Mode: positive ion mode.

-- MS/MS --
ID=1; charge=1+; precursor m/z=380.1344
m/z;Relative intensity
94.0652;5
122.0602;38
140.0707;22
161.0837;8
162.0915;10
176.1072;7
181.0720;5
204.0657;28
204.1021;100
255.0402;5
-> The ion is C18H22NO8+. Confidence 0.91. Energy setting: 50.
Peak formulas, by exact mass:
m/z 94.0652 C6H8N+
m/z 122.0602 C7H8NO+
m/z 140.0707 C7H10NO2+
m/z 162.0915 C10H12NO+
m/z 176.1072 C11H14NO+
m/z 204.0657 C11H10NO3+ loss of C7H12O5
m/z 204.1021 C12H14NO2+ loss of C6H8O6

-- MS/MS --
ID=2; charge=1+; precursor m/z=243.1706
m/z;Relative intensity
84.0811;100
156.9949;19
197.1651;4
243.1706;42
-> C12H23N2O3+; most likely C12H22N2O3 as [M+H]+. No structure assigned. Confidence 0.96. Energy setting: 25.
Peak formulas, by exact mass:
m/z 84.0811 C5H10N+ loss of C7H13NO3
m/z 197.1651 C11H21N2O+ loss of CH2O2
m/z 243.1706 C12H23N2O3+ precursor

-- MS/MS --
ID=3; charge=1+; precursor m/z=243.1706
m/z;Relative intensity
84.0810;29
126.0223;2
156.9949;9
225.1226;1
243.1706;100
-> C12H23N2O3+; most likely C12H22N2O3 as [M+H]+. No structure assigned. Confidence 0.96. Energy setting: 15.
Peak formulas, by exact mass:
m/z 84.0810 C5H10N+ loss of C7H13NO3
m/z 243.1706 C12H23N2O3+ precursor

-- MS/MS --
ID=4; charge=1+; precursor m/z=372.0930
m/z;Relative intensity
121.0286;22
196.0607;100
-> Ion formula probably C15H18NO10+. Confidence 0.69. Energy setting: 15.
Peak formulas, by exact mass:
m/z 121.0286 C7H5O2+
m/z 196.0607 C9H10NO4+ loss of C6H8O6

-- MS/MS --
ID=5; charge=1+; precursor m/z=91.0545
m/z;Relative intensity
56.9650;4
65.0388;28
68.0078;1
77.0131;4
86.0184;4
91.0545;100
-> The ion is C7H7+. Confidence 0.94. Energy setting: 25.
Peak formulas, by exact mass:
m/z 65.0388 C5H5+ loss of C2H2
m/z 91.0545 C7H7+ precursor

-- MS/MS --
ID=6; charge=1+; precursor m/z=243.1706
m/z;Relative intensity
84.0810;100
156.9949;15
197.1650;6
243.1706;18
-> C12H23N2O3+; most likely C12H22N2O3 as [M+H]+. No structure assigned. Confidence 0.96. Energy setting: 30.
Peak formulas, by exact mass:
m/z 84.0810 C5H10N+ loss of C7H13NO3
m/z 197.1650 C11H21N2O+ loss of CH2O2
m/z 243.1706 C12H23N2O3+ precursor

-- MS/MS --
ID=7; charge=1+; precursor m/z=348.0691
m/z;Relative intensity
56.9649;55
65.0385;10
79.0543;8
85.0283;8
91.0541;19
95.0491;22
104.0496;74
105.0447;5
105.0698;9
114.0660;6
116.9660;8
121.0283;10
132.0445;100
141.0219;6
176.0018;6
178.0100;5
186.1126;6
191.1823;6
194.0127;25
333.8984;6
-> C14H15NNaO8+; most likely C14H15NO8 as [M+Na]+. No structure assigned. Confidence 0.90. Energy setting: 80.
Peak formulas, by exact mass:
m/z 65.0385 C5H5+
m/z 79.0543 C6H7+
m/z 85.0283 C4H5O2+
m/z 91.0541 C7H7+
m/z 95.0491 C6H7O+
m/z 104.0496 C7H6N+
m/z 105.0698 C8H9+
m/z 121.0283 C7H5O2+
m/z 132.0445 C8H6NO+

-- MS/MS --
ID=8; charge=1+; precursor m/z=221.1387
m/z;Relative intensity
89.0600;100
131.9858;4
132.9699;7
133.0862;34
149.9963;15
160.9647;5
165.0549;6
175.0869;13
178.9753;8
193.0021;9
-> C10H21O5+; most likely C10H20O5 as [M+H]+. No structure assigned. Confidence 0.94. Energy setting: 20.
Structure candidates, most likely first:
15-Crown-5, C1COCCOCCOCCOCCO1 as [M+H]+ (50%)
pentaethylene glycol, OCCOCCOCCOCCOCCO as [M+H-H2O]+ (14%)
something else (36%)
Peak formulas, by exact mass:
m/z 89.0600 C4H9O2+ loss of C6H12O3
m/z 133.0862 C6H13O3+ loss of C4H8O2

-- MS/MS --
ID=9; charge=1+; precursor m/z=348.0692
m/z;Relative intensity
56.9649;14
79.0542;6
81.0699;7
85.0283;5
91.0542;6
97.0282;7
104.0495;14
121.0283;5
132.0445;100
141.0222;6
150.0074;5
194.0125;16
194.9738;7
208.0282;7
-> C14H15NNaO8+; most likely C14H15NO8 as [M+Na]+. No structure assigned. Confidence 0.90. Energy setting: 60.
Peak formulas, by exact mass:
m/z 79.0542 C6H7+
m/z 81.0699 C6H9+
m/z 85.0283 C4H5O2+
m/z 91.0542 C7H7+
m/z 97.0282 C5H5O2+
m/z 104.0495 C7H6N+
m/z 121.0283 C7H5O2+
m/z 132.0445 C8H6NO+

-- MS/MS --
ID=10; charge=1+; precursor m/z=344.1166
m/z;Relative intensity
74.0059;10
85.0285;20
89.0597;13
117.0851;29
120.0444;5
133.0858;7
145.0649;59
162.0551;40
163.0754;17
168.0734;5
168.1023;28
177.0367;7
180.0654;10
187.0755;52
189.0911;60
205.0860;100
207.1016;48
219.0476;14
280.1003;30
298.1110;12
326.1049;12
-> C15H22NO6S+; most likely C15H21NO6S as [M+H]+. No structure assigned. Confidence 0.96. Energy setting: 30.
Peak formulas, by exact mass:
m/z 74.0059 C2H4NS+
m/z 85.0285 C4H5O2+
m/z 89.0597 C4H9O2+
m/z 120.0444 C7H6NO+
m/z 133.0858 C6H13O3+
m/z 145.0649 C10H9O+ loss of C5H13NO5S
m/z 162.0551 C9H8NO2+ loss of C6H14O4S
m/z 163.0754 C10H11O2+ loss of C5H11NO4S
m/z 168.1023 C9H14NO2+ loss of C6H8O4S
m/z 177.0367 C10H9OS+ loss of C5H13NO5
m/z 180.0654 C9H10NO3+ loss of C6H12O3S
m/z 187.0755 C12H11O2+ loss of C3H11NO4S
m/z 189.0911 C12H13O2+ loss of C3H9NO4S
m/z 205.0860 C12H13O3+ loss of C3H9NO3S
m/z 207.1016 C12H15O3+ loss of C3H7NO3S
m/z 219.0476 C12H11O2S+ loss of C3H11NO4
m/z 280.1003 C14H18NO3S+ loss of CH2O2 + H2O
m/z 298.1110 C14H20NO4S+ loss of CH2O2

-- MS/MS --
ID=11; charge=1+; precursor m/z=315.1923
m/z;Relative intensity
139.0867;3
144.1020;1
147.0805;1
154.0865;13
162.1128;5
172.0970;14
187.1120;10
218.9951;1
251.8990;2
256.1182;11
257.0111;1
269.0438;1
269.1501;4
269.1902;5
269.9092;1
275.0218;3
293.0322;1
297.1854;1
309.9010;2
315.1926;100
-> The ion is C15H27N2O5+. Confidence 0.94. Energy setting: 20.
Peak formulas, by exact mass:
m/z 139.0867 C7H11N2O+ loss of C8H16O4
m/z 144.1020 C7H14NO2+ loss of C8H13NO3
m/z 147.0805 C10H11O+ loss of C5H16N2O4
m/z 154.0865 C8H12NO2+ loss of C7H15NO3
m/z 162.1128 C7H16NO3+ loss of C8H11NO2
m/z 172.0970 C8H14NO3+ loss of C7H13NO2
m/z 187.1120 C13H15O+ loss of C2H12N2O4
m/z 256.1182 C12H18NO5+ loss of C3H9N
m/z 269.1501 C13H21N2O4+ loss of C2H6O
m/z 315.1926 C15H27N2O5+ precursor

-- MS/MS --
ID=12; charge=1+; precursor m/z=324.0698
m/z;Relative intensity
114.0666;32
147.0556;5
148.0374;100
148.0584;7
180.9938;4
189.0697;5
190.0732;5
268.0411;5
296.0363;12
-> C12H15NNaO8+; most likely C12H15NO8 as [M+Na]+. No structure assigned. Confidence 0.93. Energy setting: 25.
Peak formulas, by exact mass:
m/z 148.0374 C6H7NNaO2+ loss of C6H8O6

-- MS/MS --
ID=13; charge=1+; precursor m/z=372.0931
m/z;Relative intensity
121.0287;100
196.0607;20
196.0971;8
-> The ion is C15H18NO10+. Confidence 1.00. Energy setting: 30.
Peak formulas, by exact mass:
m/z 121.0287 C7H5O2+
m/z 196.0607 C9H10NO4+ loss of C6H8O6
m/z 196.0971 C10H14NO3+ loss of C5H4O7

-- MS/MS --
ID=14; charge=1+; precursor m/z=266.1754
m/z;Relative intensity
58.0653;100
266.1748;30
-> Ion formula probably C15H24NO3+. Confidence 0.75. Energy setting: 15.
Peak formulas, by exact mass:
m/z 58.0653 C3H8N+
m/z 266.1748 C15H24NO3+ precursor

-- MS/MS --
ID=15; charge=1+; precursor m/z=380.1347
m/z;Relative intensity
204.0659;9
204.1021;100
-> The ion is C18H22NO8+. Confidence 0.91. Energy setting: 30.
Peak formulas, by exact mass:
m/z 204.0659 C11H10NO3+ loss of C7H12O5
m/z 204.1021 C12H14NO2+ loss of C6H8O6

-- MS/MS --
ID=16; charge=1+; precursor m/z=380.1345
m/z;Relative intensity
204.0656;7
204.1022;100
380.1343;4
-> The ion is C18H22NO8+. Confidence 0.91. Energy setting: 25.
Peak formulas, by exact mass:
m/z 204.0656 C11H10NO3+ loss of C7H12O5
m/z 204.1022 C12H14NO2+ loss of C6H8O6
m/z 380.1343 C18H22NO8+ precursor

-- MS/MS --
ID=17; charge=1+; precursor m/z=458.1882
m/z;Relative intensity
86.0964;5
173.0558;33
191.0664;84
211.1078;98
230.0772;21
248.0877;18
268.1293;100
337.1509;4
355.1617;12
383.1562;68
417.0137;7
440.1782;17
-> C18H28N5O9+; most likely C18H27N5O9 as [M+H]+. No structure assigned. Confidence 0.98. Energy setting: 20.
Peak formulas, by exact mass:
m/z 86.0964 C5H12N+
m/z 173.0558 C6H9N2O4+
m/z 191.0664 C6H11N2O5+
m/z 211.1078 C10H15N2O3+
m/z 230.0772 C8H12N3O5+
m/z 248.0877 C8H14N3O6+
m/z 268.1293 C12H18N3O4+ loss of C6H10N2O5
m/z 337.1509 C15H21N4O5+ loss of C3H7NO4
m/z 355.1617 C15H23N4O6+ loss of C3H5NO3
m/z 383.1562 C16H23N4O7+ loss of C2H5NO2
m/z 440.1782 C18H26N5O8+ loss of H2O

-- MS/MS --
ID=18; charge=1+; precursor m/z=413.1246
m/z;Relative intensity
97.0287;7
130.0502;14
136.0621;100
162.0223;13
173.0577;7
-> C15H21N6O6S+; most likely C15H20N6O6S as [M+H]+. No structure assigned. Confidence 0.97. Energy setting: 40.
Structure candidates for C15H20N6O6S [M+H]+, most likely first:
CC(=O)NC(CSCC1OC(n2cnc3c(N)ncnc32)C(O)C1O)C(=O)O (in silico) (22%)
something else (78%)
Peak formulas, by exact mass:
m/z 97.0287 C5H5O2+
m/z 130.0502 C5H8NO3+
m/z 136.0621 C5H6N5+
m/z 162.0223 C5H8NO3S+
m/z 173.0577 C7H5N6+

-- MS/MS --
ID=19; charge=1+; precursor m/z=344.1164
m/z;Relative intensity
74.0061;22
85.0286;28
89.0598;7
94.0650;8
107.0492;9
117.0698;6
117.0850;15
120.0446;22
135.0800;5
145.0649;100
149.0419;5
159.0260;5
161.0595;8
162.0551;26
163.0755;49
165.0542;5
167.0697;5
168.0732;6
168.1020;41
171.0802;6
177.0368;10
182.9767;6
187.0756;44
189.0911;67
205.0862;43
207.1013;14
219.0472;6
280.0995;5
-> C15H22NO6S+; most likely C15H21NO6S as [M+H]+. No structure assigned. Confidence 0.98. Energy setting: 40.
Peak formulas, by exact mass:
m/z 74.0061 C2H4NS+
m/z 85.0286 C4H5O2+
m/z 89.0598 C4H9O2+
m/z 94.0650 C6H8N+
m/z 107.0492 C7H7O+
m/z 117.0698 C9H9+
m/z 120.0446 C7H6NO+
m/z 135.0800 C9H11O+
m/z 145.0649 C10H9O+ loss of C5H13NO5S
m/z 149.0419 C9H9S+ loss of C6H13NO6
m/z 159.0260 C10H7S+ loss of C5H15NO6
m/z 161.0595 C10H9O2+ loss of C5H13NO4S
m/z 162.0551 C9H8NO2+ loss of C6H14O4S
m/z 163.0755 C10H11O2+ loss of C5H11NO4S
m/z 165.0542 C9H9O3+ loss of C6H13NO3S
m/z 167.0697 C9H11O3+ loss of C6H11NO3S
m/z 168.1020 C9H14NO2+ loss of C6H8O4S
m/z 171.0802 C12H11O+ loss of C3H11NO5S
m/z 177.0368 C10H9OS+ loss of C5H13NO5
m/z 187.0756 C12H11O2+ loss of C3H11NO4S
m/z 189.0911 C12H13O2+ loss of C3H9NO4S
m/z 205.0862 C12H13O3+ loss of C3H9NO3S
m/z 207.1013 C12H15O3+ loss of C3H7NO3S
m/z 219.0472 C12H11O2S+ loss of C3H11NO4

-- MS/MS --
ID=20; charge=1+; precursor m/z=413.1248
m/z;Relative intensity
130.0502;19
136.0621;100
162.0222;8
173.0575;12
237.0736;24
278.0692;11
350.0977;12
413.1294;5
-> C15H21N6O6S+; most likely C15H20N6O6S as [M+H]+. No structure assigned. Confidence 0.99. Energy setting: 20.
Structure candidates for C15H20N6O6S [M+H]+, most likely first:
CC(=O)NC(CSCC1OC(n2cnc3c(N)ncnc32)C(O)C1O)C(=O)O (in silico) (14%)
something else (86%)
Peak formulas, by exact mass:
m/z 130.0502 C5H8NO3+
m/z 136.0621 C5H6N5+
m/z 162.0222 C5H8NO3S+
m/z 173.0575 C7H5N6+
m/z 237.0736 C8H9N6O3+ loss of C7H12O3S
m/z 278.0692 C10H16NO6S+ loss of C5H5N5
m/z 350.0977 C13H14N6O6+•
m/z 413.1294 C15H21N6O6S+ precursor

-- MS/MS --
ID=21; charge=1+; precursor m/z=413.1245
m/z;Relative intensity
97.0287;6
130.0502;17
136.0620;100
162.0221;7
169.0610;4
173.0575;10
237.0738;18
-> C15H21N6O6S+; most likely C15H20N6O6S as [M+H]+. No structure assigned. Confidence 0.95. Energy setting: 25.
Structure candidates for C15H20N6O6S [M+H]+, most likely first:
CC(=O)NC(CSCC1OC(n2cnc3c(N)ncnc32)C(O)C1O)C(=O)O (in silico) (22%)
something else (78%)
Peak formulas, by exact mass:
m/z 97.0287 C5H5O2+
m/z 130.0502 C5H8NO3+
m/z 136.0620 C5H6N5+
m/z 162.0221 C5H8NO3S+
m/z 169.0610 C7H9N2O3+
m/z 173.0575 C7H5N6+
m/z 237.0738 C8H9N6O3+ loss of C7H12O3S

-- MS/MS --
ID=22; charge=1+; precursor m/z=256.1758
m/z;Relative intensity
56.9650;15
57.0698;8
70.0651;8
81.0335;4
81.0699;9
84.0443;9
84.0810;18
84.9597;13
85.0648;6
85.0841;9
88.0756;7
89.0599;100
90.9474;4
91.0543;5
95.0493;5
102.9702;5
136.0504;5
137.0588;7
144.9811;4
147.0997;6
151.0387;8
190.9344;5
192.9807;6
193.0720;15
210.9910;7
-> The ion is C10H26NO6+. Another ion of the same compound would help confirm this. Confidence 0.95. Energy setting: 50.
Peak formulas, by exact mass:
m/z 57.0698 C4H9+ loss of C6H17NO6
m/z 81.0335 C5H5O+ loss of C5H21NO5
m/z 81.0699 C6H9+ loss of C4H17NO6
m/z 85.0648 C5H9O+ loss of C5H17NO5
m/z 89.0599 C4H9O2+ loss of C6H17NO4
m/z 91.0543 C7H7+ loss of C3H19NO6
m/z 95.0493 C6H7O+ loss of C4H19NO5

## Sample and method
Organism listed for the study: Homo sapiens
Data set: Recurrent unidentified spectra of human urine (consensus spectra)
